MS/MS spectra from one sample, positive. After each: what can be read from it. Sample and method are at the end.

add_spectrum(spectrum_id="S1", selected_ion_mz=279.1380, charge_state="1+", data={67.0545: (3, "C5H7+"), 81.0698: (7, "C6H9+"), 93.0697: (5, "C7H9+"), 95.0854: (6, "C7H11+"), 107.0490: (15, "C7H7O+"), 107.0852: (5, "C8H11+"), 109.0646: (4, "C7H9O+"), 111.0800: (4, "C7H11O+"), 119.0854: (4, "C9H11+"), 120.0805: 6, 125.0958: (6, "C8H13O+"), 133.0650: (8, "C9H9O+"), 133.1006: (5, "C10H13+"), 135.0800: (9, "C9H11O+"), 137.0956: (5, "C9H13O+"), 149.0227: 3, 149.0958: (4, "C10H13O+"), 153.0399: 3, 157.0640: (4, "C11H9O+"), 159.0797: (4, "C11H11O+"), 185.0962: (10, "C13H13O+ (C6H6O lost)"), 197.0597: (6, "C13H9O2+ (C6H10 lost)"), 199.0751: (6, "C13H11O2+ (C6H8 lost)"), 204.0439: 6, 211.0754: (10, "C14H11O2+ (C5H8 lost)"), 219.0798: (6, "C16H11O+ (C3H8O lost)"), 223.0756: (30, "C15H11O2+ (C4H8 lost)"), 225.0910: (6, "C15H13O2+ (C4H6 lost)"), 233.0949: 5, 237.0911: (28, "C16H13O2+ (C3H6 lost)"), 250.0977: 4, 251.1066: (14, "C17H15O2+ (C2H4 lost)"), 251.1431: (3, "C18H19O+ (CO lost)"), 261.1268: (25, "C19H17O+ (H2O lost)"), 261.1843: 4, 279.1367: (100, "C19H19O2+ (precursor)")})
Assignment: Level 4: C19H19O2+. Elutes at 205 s.

add_spectrum(spectrum_id="S2", selected_ion_mz=435.1651, charge_state="1+", data={107.0492: (11, "C7H7O+"), 145.0647: (7, "C10H9O+"), 157.0648: 3, 161.0597: (8, "C10H9O2+"), 167.0702: (51, "C9H11O3+"), 172.0519: 2, 173.0598: (8, "C11H9O2+"), 175.0750: 4, 181.0494: (48, "C9H9O4+"), 185.0595: 3, 187.0751: 4, 189.0544: (9, "C11H9O3+"), 195.0654: 3, 201.0543: (9, "C12H9O3+"), 203.0701: 3, 205.0857: (13, "C12H13O3+"), 206.0577: 3, 217.0857: (4, "C13H13O3+"), 218.0571: 9, 219.0651: (4, "C12H11O4+"), 221.0807: (18, "C12H13O4+"), 231.0646: 3, 233.0808: (100, "C13H13O4+"), 235.0960: (4, "C13H15O4+"), 245.0807: (5, "C14H13O4+"), 251.0909: (10, "C13H15O5+"), 263.0912: (12, "C14H15O5+"), 307.0959: 3, 331.0802: 3, 339.1227: 3, 346.1057: 3, 355.1196: 2, 367.1182: (4, "C21H19O6+ (CH8O3 lost)"), 387.1443: (5, "C21H23O7+ (CH4O2 lost)"), 399.1432: (4, "C22H23O7+ (2 H2O lost)"), 417.1542: (53, "C22H25O8+ (H2O lost)")})
Assignment: Likely formula C22H26O9 ([M+H]+, ion C22H27O9+). Elutes at 205 s.
Candidates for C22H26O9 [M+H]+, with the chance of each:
Ciwujiatone, COc1cc(C(=O)C2COC(c3cc(OC)c(O)c(OC)c3)C2CO)cc(OC)c1O: 0.45
COc1cc(C2OCC3C2COC3(O)c2cc(OC)c(O)c(OC)c2)cc(OC)c1O (in silico): 0.03
other: 0.52

add_spectrum(spectrum_id="S3", selected_ion_mz=313.1067, charge_state="1+", data={107.0490: (5, "C7H7O+"), 120.0807: 9, 121.0287: 3, 131.0491: 1, 133.0647: 1, 145.0650: 1, 151.0390: (9, "C8H7O3+"), 159.0805: 2, 169.0507: 1, 173.0598: 2, 193.1014: 1, 199.0754: 1, 204.0439: 2, 207.0808: (5, "C15H11O+"), 211.0752: 4, 219.0808: 2, 221.0962: (15, "C16H13O+ (C2H4O4 lost)"), 225.0911: (13, "C15H13O2+ (C3H4O3 lost)"), 237.0910: (18, "C16H13O2+ (C2H4O3 lost)"), 239.1064: 2, 249.0910: (29, "C17H13O2+ (CH2O2 + H2O lost)"), 253.0857: (14, "C16H13O3+ (C2H4O2 lost)"), 267.1015: (59, "C17H15O3+ (CH2O2 lost)"), 277.0860: (10, "C18H13O3+ (2 H2O lost)"), 277.1209: 1, 295.0966: (100, "C18H15O4+ (H2O lost)"), 313.1068: (16, "C18H17O5+ (precursor)")})
Assignment: Composition C18H17O5+; not identified further. Elutes at 207 s.

add_spectrum(spectrum_id="S4", selected_ion_mz=348.1441, charge_state="1+", data={208.2236: 1, 221.0959: (4, "C16H13O+"), 225.0918: 3, 249.0914: (12, "C17H13O2+ (CH9NO4 lost)"), 253.0864: 1, 267.1017: (31, "C17H15O3+ (CH7NO3 lost)"), 277.0864: 3, 285.1121: 3, 295.0964: (100, "C18H15O4+ (2 H2O + NH3 lost)"), 313.1066: (8, "C18H17O5+ (H2O + NH3 lost)"), 348.1480: (3, "C18H22NO6+ (precursor)")})
Assignment: Composition C18H22NO6+; not identified further. Elutes at 207 s.

add_spectrum(spectrum_id="S5", selected_ion_mz=295.0965, charge_state="1+", data={71.0482: 2, 103.0538: (2, "C8H7+"), 105.0685: 2, 107.0475: 5, 121.0648: (4, "C8H9O+"), 131.0491: (6, "C9H7O+"), 133.0647: (18, "C9H9O+"), 135.0803: 7, 137.0598: (3, "C8H9O2+"), 145.0647: (6, "C10H9O+"), 149.0600: 2, 151.0753: 6, 163.0753: (33, "C10H11O2+"), 173.0601: 2, 175.0754: (2, "C11H11O2+"), 179.0011: 5, 197.0120: 31, 199.0750: (4, "C13H11O2+ (C5H4O2 lost)"), 207.0802: (3, "C15H11O+ (C3H4O3 lost)"), 209.0952: (2, "C15H13O+ (C3H2O3 lost)"), 209.1161: 4, 211.0759: (5, "C14H11O2+ (C4H4O2 lost)"), 215.0225: 12, 219.0803: (5, "C16H11O+ (C2H4O3 lost)"), 221.0962: (14, "C16H13O+ (C2H2O3 lost)"), 225.0910: (9, "C15H13O2+ (C3H2O2 lost)"), 237.0910: (35, "C16H13O2+ (C2H2O2 lost)"), 249.0909: (26, "C17H13O2+ (CH2O2 lost)"), 253.0868: 2, 263.1050: 3, 267.0562: 14, 267.1013: (51, "C17H15O3+ (CO lost)"), 277.0861: (8, "C18H13O3+ (H2O lost)"), 277.1216: 2, 285.0644: 4, 295.0968: (100, "C18H15O4+ (precursor)")})
Assignment: Ion formula probably C18H15O4+. Elutes at 208 s.

add_spectrum(spectrum_id="S6", selected_ion_mz=249.1121, charge_state="1+", data={91.0542: (2, "C7H7+"), 105.0698: (2, "C8H9+"), 128.0619: (3, "C10H8+•"), 129.0697: (11, "C10H9+"), 131.0854: (17, "C10H11+"), 133.0647: (2, "C9H9O+"), 133.1009: (2, "C10H13+"), 141.0697: (3, "C11H9+"), 143.0854: (4, "C11H11+"), 144.0568: (3, "C10H8O+•"), 145.0647: (4, "C10H9O+"), 146.0723: 2, 153.0698: (2, "C12H9+ (C2H8O4 lost)"), 157.0648: (7, "C11H9O+ (C3H8O3 lost)"), 159.0804: (32, "C11H11O+ (C3H6O3 lost)"), 161.0960: (10, "C11H13O+ (C3H4O3 lost)"), 169.0761: 2, 170.0726: (4, "C12H10O+•"), 171.0802: (7, "C12H11O+ (C2H6O3 lost)"), 172.0516: 2, 173.0596: (3, "C11H9O2+ (C3H8O2 lost)"), 174.0675: 2, 175.0751: (2, "C11H11O2+ (C3H6O2 lost)"), 187.0752: (23, "C12H11O2+ (C2H6O2 lost)"), 189.0909: (13, "C12H13O2+ (C2H4O2 lost)"), 191.1062: (2, "C12H15O2+ (C2H2O2 lost)"), 198.0671: 2, 199.0751: (3, "C13H11O2+ (CH6O2 lost)"), 203.0701: (2, "C12H11O3+ (C2H6O lost)"), 204.0780: (13, "C12H12O3+•"), 205.0861: (2, "C12H13O3+ (C2H4O lost)"), 216.0780: (4, "C13H12O3+•"), 219.1013: (2, "C13H15O3+ (CH2O lost)"), 221.1169: (4, "C13H17O3+ (CO lost)"), 231.1015: (8, "C14H15O3+ (H2O lost)"), 249.1121: (100, "C14H17O4+ (precursor)")})
Assignment: Composition C14H17O4+; not identified further. Elutes at 208 s.

add_spectrum(spectrum_id="S7", selected_ion_mz=309.2061, charge_state="1+", data={59.0496: (69, "C3H7O+"), 67.0546: (34, "C5H7+"), 71.0494: (47, "C4H7O+"), 81.0701: (60, "C6H9+"), 83.0494: (29, "C5H7O+"), 93.0698: (68, "C7H9+"), 95.0491: (58, "C6H7O+"), 95.0856: (67, "C7H11+"), 97.0650: (49, "C6H9O+"), 99.0441: (99, "C5H7O2+"), 99.0805: (51, "C6H11O+"), 105.0334: (29, "C7H5O+"), 105.0698: (32, "C8H9+"), 107.0854: (65, "C8H11+"), 109.0649: (85, "C7H9O+"), 111.0803: (32, "C7H11O+"), 119.0856: (40, "C9H11+"), 121.1012: 100, 123.0802: (79, "C8H11O+"), 125.0597: (47, "C7H9O2+"), 125.0959: (83, "C8H13O+"), 127.1116: (31, "C8H15O+"), 133.1011: (34, "C10H13+"), 135.0810: (38, "C9H11O+"), 137.0961: (30, "C9H13O+"), 139.0756: (43, "C8H11O2+"), 145.1012: (37, "C11H13+"), 149.0960: (34, "C10H13O+"), 161.0960: (32, "C11H13O+"), 163.1122: (60, "C11H15O+"), 165.0917: (41, "C10H13O2+"), 205.1223: (50, "C13H17O2+"), 273.1845: (41, "C18H25O2+ (2 H2O lost)"), 291.1591: 41, 291.1955: (90, "C18H27O3+ (H2O lost)"), 309.2045: (84, "C18H29O4+ (precursor)")})
Assignment: Composition C18H29O4+; not identified further. Elutes at 208 s.

add_spectrum(spectrum_id="S8", selected_ion_mz=265.1430, charge_state="1+", data={71.0495: (6, "C4H7O+"), 93.0702: (5, "C7H9+"), 95.0492: (7, "C6H7O+"), 95.0856: (5, "C7H11+"), 97.0647: (4, "C6H9O+"), 99.0441: (19, "C5H7O2+"), 101.0598: (5, "C5H9O2+"), 105.0700: (5, "C8H9+"), 107.0856: (6, "C8H11+"), 109.0647: (8, "C7H9O+"), 119.0855: (7, "C9H11+"), 121.0648: (9, "C8H9O+"), 123.0802: (6, "C8H11O+"), 125.0598: (4, "C7H9O2+"), 133.0644: (4, "C9H9O+"), 133.1012: (4, "C10H13+"), 135.0803: (5, "C9H11O+"), 137.0961: (7, "C9H13O+"), 145.1010: (5, "C11H13+"), 147.0806: (7, "C10H11O+"), 149.0962: (5, "C10H13O+"), 159.1165: (6, "C12H15+"), 161.0961: (5, "C11H13O+"), 163.1116: (6, "C11H15O+"), 165.0910: (7, "C10H13O2+"), 167.1066: (10, "C10H15O2+ (C5H6O2 lost)"), 177.1276: (4, "C12H17O+ (C3H4O3 lost)"), 187.1116: (12, "C13H15O+ (C2H6O3 lost)"), 189.0906: (5, "C12H13O2+ (C3H8O2 lost)"), 201.1275: (4, "C14H17O+ (CH2O2 + H2O lost)"), 205.1223: (33, "C13H17O2+ (C2H4O2 lost)"), 207.1015: (7, "C12H15O3+ (C3H6O lost)"), 223.1330: (10, "C13H19O3+ (C2H2O lost)"), 229.1230: (7, "C15H17O2+ (2 H2O lost)"), 247.1329: (35, "C15H19O3+ (H2O lost)"), 265.1427: (100, "C15H21O4+ (precursor)")})
Assignment: Composition C15H21O4+; not identified further. Elutes at 209 s.

add_spectrum(spectrum_id="S9", selected_ion_mz=293.2110, charge_state="1+", data={69.0702: (23, "C5H9+"), 71.0494: (62, "C4H7O+"), 81.0700: (58, "C6H9+"), 93.0699: (45, "C7H9+"), 95.0856: (37, "C7H11+"), 99.0441: (71, "C5H7O2+"), 105.0698: (33, "C8H9+"), 107.0856: (50, "C8H11+"), 109.0648: (63, "C7H9O+"), 109.1012: (31, "C8H13+"), 111.0803: (27, "C7H11O+"), 119.0856: (49, "C9H11+"), 121.1013: 42, 123.0803: (33, "C8H11O+"), 125.0596: (37, "C7H9O2+"), 125.0960: (52, "C8H13O+"), 127.0754: (27, "C7H11O2+"), 127.1116: (43, "C8H15O+"), 131.0854: (32, "C10H11+"), 133.1010: (37, "C10H13+"), 135.0801: (30, "C9H11O+"), 137.0961: (25, "C9H13O+"), 145.1010: (37, "C11H13+"), 147.1166: (42, "C11H15+"), 149.0962: (100, "C10H13O+"), 153.0908: (36, "C9H13O2+"), 155.1061: (29, "C9H15O2+"), 159.1167: (26, "C12H15+"), 163.1116: (34, "C11H15O+"), 165.1270: (24, "C11H17O+"), 171.1167: 53, 189.1275: (35, "C13H17O+"), 257.1896: (28, "C18H25O+ (2 H2O lost)"), 275.1640: 32, 275.2002: (64, "C18H27O2+ (H2O lost)"), 293.2107: (76, "C18H29O3+ (precursor)")})
Assignment: Composition C18H29O3+; not identified further. Likely class: Fatty Acyls. Elutes at 211 s.

add_spectrum(spectrum_id="S10", selected_ion_mz=275.2005, charge_state="1+", data={69.0702: (12, "C5H9+"), 71.0495: (15, "C4H7O+"), 81.0701: (15, "C6H9+"), 93.0698: (16, "C7H9+"), 95.0855: (16, "C7H11+"), 99.0440: (19, "C5H7O2+"), 105.0699: (24, "C8H9+"), 107.0855: (23, "C8H11+"), 109.0647: (16, "C7H9O+"), 109.1011: (16, "C8H13+"), 119.0856: (33, "C9H11+"), 121.0650: (11, "C8H9O+"), 121.1012: 13, 123.0804: (19, "C8H11O+"), 131.0856: (14, "C10H11+"), 133.1012: (26, "C10H13+"), 135.0805: (25, "C9H11O+"), 137.0962: (11, "C9H13O+"), 145.1013: (23, "C11H13+"), 147.1168: (45, "C11H15+"), 149.0962: (14, "C10H13O+"), 157.1017: (14, "C12H13+"), 159.1167: (21, "C12H15+"), 161.0958: (12, "C11H13O+"), 161.1325: (12, "C12H17+"), 163.1115: (11, "C11H15O+"), 171.1166: (33, "C13H15+"), 173.1329: (15, "C13H17+"), 175.1115: (11, "C12H15O+"), 187.1478: (11, "C14H19+ (C4H8O2 lost)"), 189.1273: (44, "C13H17O+ (C5H10O lost)"), 199.1470: 14, 217.1589: (21, "C15H21O+ (C3H6O lost)"), 257.1526: 12, 257.1899: (29, "C18H25O+ (H2O lost)"), 275.2005: (100, "C18H27O2+ (precursor)")})
Assignment: Composition C18H27O2+; not identified further. Elutes at 211 s.

add_spectrum(spectrum_id="S11", selected_ion_mz=291.1953, charge_state="1+", data={67.0545: (12, "C5H7+"), 71.0493: (11, "C4H7O+"), 79.0544: (13, "C6H7+"), 81.0701: (17, "C6H9+"), 93.0698: (21, "C7H9+"), 95.0490: (11, "C6H7O+"), 95.0855: (16, "C7H11+"), 97.0646: (11, "C6H9O+"), 99.0441: (25, "C5H7O2+"), 105.0698: (12, "C8H9+"), 107.0855: (20, "C8H11+"), 109.0648: (21, "C7H9O+"), 109.1012: (13, "C8H13+"), 119.0856: (20, "C9H11+"), 121.1013: 14, 123.0803: (28, "C8H11O+"), 125.0961: (15, "C8H13O+"), 131.0857: (14, "C10H11+"), 133.1012: (13, "C10H13+"), 135.0803: (26, "C9H11O+"), 137.0960: (11, "C9H13O+"), 145.1010: (21, "C11H13+"), 147.0805: (13, "C10H11O+"), 149.0963: (19, "C10H13O+"), 151.1118: (11, "C10H15O+"), 157.1013: (11, "C12H13+"), 161.0957: (12, "C11H13O+"), 163.1116: (47, "C11H15O+"), 175.1114: (12, "C12H15O+"), 187.1114: (12, "C13H15O+"), 189.1271: (11, "C13H17O+"), 205.1224: (44, "C13H17O2+ (C5H10O lost)"), 233.1543: (14, "C15H21O2+ (C3H6O lost)"), 273.1482: 12, 273.1851: (38, "C18H25O2+ (H2O lost)"), 291.1960: (100, "C18H27O3+ (precursor)")})
Assignment: Composition C18H27O3+; not identified further. Elutes at 212 s.

add_spectrum(spectrum_id="S12", selected_ion_mz=361.1646, charge_state="1+", data={91.0542: (7, "C7H7+"), 93.0699: (8, "C7H9+"), 107.0491: (19, "C7H7O+"), 121.0648: (14, "C8H9O+"), 129.0698: (12, "C10H9+"), 131.0855: (8, "C10H11+"), 137.0596: (12, "C8H9O2+"), 149.0599: (6, "C9H9O2+"), 151.0753: (17, "C9H11O2+"), 153.0546: (14, "C8H9O3+"), 157.0648: (19, "C11H9O+"), 161.0597: (24, "C10H9O2+"), 161.0960: (9, "C11H13O+"), 163.0753: (20, "C10H11O2+"), 165.0910: (11, "C10H13O2+"), 166.0626: 6, 167.0703: (60, "C9H11O3+"), 174.0676: 8, 175.0751: (8, "C11H11O2+"), 177.0909: (11, "C11H13O2+"), 181.0858: (100, "C10H13O3+"), 189.0909: (77, "C12H13O2+"), 197.0959: (7, "C14H13O+"), 207.1012: (10, "C12H15O3+"), 225.0910: (13, "C15H13O2+"), 251.1064: (6, "C17H15O2+"), 253.0860: 11, 257.1172: (18, "C16H17O3+"), 283.0964: (11, "C17H15O4+ (C3H10O2 lost)"), 283.1326: (9, "C18H19O3+ (C2H6O3 lost)"), 285.1119: (29, "C17H17O4+ (C3H8O2 lost)"), 311.1278: (5, "C19H19O4+ (CH6O2 lost)"), 315.1229: (15, "C18H19O5+ (C2H6O lost)"), 317.1383: (13, "C18H21O5+ (C2H4O lost)"), 343.1534: (7, "C20H23O5+ (H2O lost)"), 361.1627: (12, "C20H25O6+ (precursor)")})
Assignment: Composition C20H25O6+; not identified further. Elutes at 213 s.

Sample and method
Source given for the study: environmental samples
Mass spectrometer: Q Exactive
Sample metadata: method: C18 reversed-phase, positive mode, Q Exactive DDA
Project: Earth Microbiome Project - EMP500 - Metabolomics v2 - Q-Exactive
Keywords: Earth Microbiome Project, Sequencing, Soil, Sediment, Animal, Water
